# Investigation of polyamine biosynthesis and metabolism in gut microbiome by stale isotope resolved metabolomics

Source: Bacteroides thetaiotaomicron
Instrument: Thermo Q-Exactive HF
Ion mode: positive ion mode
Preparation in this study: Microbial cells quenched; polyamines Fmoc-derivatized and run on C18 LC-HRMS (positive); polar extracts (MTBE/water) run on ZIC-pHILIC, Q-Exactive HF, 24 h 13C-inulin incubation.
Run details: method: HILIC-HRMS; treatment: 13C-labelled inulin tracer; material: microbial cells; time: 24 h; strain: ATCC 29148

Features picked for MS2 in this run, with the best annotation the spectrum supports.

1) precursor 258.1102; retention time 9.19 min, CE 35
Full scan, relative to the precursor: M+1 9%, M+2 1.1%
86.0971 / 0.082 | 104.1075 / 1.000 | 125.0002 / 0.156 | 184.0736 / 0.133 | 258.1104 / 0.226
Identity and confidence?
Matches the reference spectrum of Glycero-3-phosphocholine. Formula C8H20NO6P, ion [M+H]+, structure C[N+](C)(C)CCOP(=O)([O-])OCC(O)CO. Class: Glycerophospholipids.
Peaks:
- 258.1104 C8H21NO6P+ precursor
- 184.0736 C5H15NO4P+
- 125.0002 C2H6O4P+
- 104.1075 C5H14NO+
- 86.0971 C5H12N+

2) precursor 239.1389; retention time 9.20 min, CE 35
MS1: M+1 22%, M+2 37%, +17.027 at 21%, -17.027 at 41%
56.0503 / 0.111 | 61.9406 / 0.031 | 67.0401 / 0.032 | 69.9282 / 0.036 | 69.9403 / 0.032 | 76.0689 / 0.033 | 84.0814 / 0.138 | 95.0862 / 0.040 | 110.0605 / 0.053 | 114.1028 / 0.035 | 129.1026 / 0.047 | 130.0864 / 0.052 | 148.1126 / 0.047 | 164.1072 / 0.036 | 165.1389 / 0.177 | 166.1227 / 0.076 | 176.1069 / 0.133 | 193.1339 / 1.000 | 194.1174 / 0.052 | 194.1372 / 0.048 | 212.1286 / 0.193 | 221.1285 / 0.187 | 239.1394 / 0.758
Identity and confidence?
Ion formula C12H19N2O3+; adduct and structure open. Class: Carboxylic acids and derivatives.
Ranked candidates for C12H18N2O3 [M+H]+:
- 4% O=C(O)C1C2CNCC(C2)C2CCCC(=O)N21
- 4% 2-amino-6-(2-formyl-5-methylpyrrol-1-yl)hexanoic acid, Cc1ccc(C=O)n1CCCCC(N)C(=O)O (in silico)
- 3% O=C(O)C1CC2(CN1)CC1(CCCC1)NC2=O
- 89% none of these
Peaks:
- 239.1394 C12H19N2O3+ precursor
- 221.1285 C12H17N2O2+
- 212.1286 C11H18NO3+
- 194.1174 C11H16NO2+
- 193.1339 C11H17N2O+
- 176.1069 C11H14NO+
- 166.1227 C10H16NO+
- 165.1389 C10H17N2+
- 148.1126 C10H14N+
- 130.0864 C6H12NO2+
- 129.1026 C6H13N2O+
- 110.0605 C6H8NO+
- 95.0862 C7H11+
- 84.0814 C5H10N+
- 56.0503 C3H6N+

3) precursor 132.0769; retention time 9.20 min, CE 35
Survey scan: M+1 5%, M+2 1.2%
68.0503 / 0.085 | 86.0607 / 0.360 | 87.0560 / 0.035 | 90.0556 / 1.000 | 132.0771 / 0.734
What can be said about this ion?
C4H9N3O2, seen as [M+H]+. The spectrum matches Creatine, CN(CC(=O)O)C(=N)N (MSI level 2).
Peaks:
- 132.0771 C4H10N3O2+ precursor
- 90.0556 C3H8NO2+
- 87.0560 C3H7N2O+

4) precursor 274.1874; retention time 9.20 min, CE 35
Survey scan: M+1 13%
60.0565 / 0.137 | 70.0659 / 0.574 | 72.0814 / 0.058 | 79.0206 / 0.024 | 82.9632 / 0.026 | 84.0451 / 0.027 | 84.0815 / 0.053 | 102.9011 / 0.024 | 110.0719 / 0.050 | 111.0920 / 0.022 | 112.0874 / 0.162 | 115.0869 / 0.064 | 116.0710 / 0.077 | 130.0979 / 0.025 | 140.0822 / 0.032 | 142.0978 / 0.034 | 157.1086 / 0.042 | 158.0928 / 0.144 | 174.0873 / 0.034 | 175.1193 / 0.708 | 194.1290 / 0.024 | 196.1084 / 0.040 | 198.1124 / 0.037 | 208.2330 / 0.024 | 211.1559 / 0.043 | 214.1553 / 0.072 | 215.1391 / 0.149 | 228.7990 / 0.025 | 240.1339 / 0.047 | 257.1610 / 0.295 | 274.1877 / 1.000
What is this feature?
C11H24N5O3+; most likely C11H23N5O3 as [M+H]+. No structure assigned. Class: Carboxylic acids and derivatives.
Ranked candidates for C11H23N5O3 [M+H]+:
- 20% Arg-Val, CC(C)C(NC(=O)C(N)CCCNC(=N)N)C(=O)O
- 80% none of these
Peaks:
- 274.1877 C11H24N5O3+ precursor
- 257.1610 C11H21N4O3+
- 215.1391 C10H19N2O3+
- 214.1553 C10H20N3O2+
- 211.1559 C10H19N4O+
- 196.1084 C9H14N3O2+
- 175.1193 C6H15N4O2+
- 174.0873 C6H12N3O3+
- 158.0928 C6H12N3O2+
- 157.1086 C6H13N4O+
- 142.0978 C6H12N3O+
- 140.0822 C6H10N3O+
- 116.0710 C5H10NO2+
- 115.0869 C5H11N2O+
- 112.0874 C5H10N3+
- 110.0719 C5H8N3+
- 84.0815 C5H10N+
- 72.0814 C4H10N+
- 70.0659 C4H8N+

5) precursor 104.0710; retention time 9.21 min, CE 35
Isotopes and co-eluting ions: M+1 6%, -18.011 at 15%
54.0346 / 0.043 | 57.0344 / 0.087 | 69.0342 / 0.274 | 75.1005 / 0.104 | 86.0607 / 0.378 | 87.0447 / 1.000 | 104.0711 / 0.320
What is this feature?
C4H10NO2+; most likely C4H9NO2 as [M+H]+. No structure assigned.
Ranked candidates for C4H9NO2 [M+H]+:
- 41% gamma-Aminobutyric acid, NCCCC(=O)O
- 59% none of these
Peaks:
- 104.0711 C4H10NO2+ precursor
- 87.0447 C4H7O2+
- 86.0607 C4H8NO+
- 69.0342 C4H5O+
- 57.0344 C3H5O+
- 54.0346 C3H4N+

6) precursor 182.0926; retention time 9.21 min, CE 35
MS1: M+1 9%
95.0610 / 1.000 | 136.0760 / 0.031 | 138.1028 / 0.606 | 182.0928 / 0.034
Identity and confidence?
Ion formula C8H12N3O2+; adduct and structure open.
Peaks:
- 182.0928 C8H12N3O2+ precursor
- 138.1028 C7H12N3+
- 95.0610 C5H7N2+

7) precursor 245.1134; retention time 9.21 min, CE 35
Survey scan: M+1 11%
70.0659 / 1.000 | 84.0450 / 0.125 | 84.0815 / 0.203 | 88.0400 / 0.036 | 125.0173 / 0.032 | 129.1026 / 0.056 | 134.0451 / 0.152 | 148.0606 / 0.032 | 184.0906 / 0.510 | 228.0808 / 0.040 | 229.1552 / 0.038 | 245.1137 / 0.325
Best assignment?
C10H17N2O5+; most likely C10H16N2O5 as [M+H]+. No structure assigned. Class: Carboxylic acids and derivatives.
Ranked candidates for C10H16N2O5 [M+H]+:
- 49% Prolylglutamic acid, O=C(O)CCC(NC(=O)C1CCCN1)C(=O)O
- 51% none of these
Peaks:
- 245.1137 C10H17N2O5+ precursor
- 134.0451 C4H8NO4+
- 129.1026 C6H13N2O+
- 84.0815 C5H10N+
- 84.0450 C4H6NO+
- 70.0659 C4H8N+

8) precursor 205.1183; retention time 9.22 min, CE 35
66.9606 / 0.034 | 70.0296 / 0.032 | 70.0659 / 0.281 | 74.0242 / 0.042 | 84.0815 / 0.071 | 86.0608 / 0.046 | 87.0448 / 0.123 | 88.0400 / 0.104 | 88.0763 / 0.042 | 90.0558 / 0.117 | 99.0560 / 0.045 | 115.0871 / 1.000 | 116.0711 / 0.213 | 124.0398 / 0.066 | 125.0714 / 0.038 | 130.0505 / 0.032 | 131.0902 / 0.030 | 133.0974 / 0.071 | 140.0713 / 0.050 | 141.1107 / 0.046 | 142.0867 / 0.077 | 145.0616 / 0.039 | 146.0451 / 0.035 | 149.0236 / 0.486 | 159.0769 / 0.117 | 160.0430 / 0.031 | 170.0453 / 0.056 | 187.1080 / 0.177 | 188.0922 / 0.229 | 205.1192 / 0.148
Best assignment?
C8H17N2O4+; most likely C8H16N2O4 as [M+H]+. No structure assigned.
Peaks:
- 205.1192 C8H17N2O4+ precursor
- 188.0922 C8H14NO4+
- 187.1080 C8H15N2O3+
- 159.0769 C6H11N2O3+
- 142.0867 C7H12NO2+
- 140.0713 C7H10NO2+
- 133.0974 C5H13N2O2+
- 124.0398 C6H6NO2+
- 116.0711 C5H10NO2+
- 115.0871 C5H11N2O+
- 99.0560 C4H7N2O+
- 90.0558 C3H8NO2+
- 88.0763 C4H10NO+
- 88.0400 C3H6NO2+
- 87.0448 C4H7O2+
- 86.0608 C4H8NO+
- 84.0815 C5H10N+
- 74.0242 C2H4NO2+
- 70.0659 C4H8N+
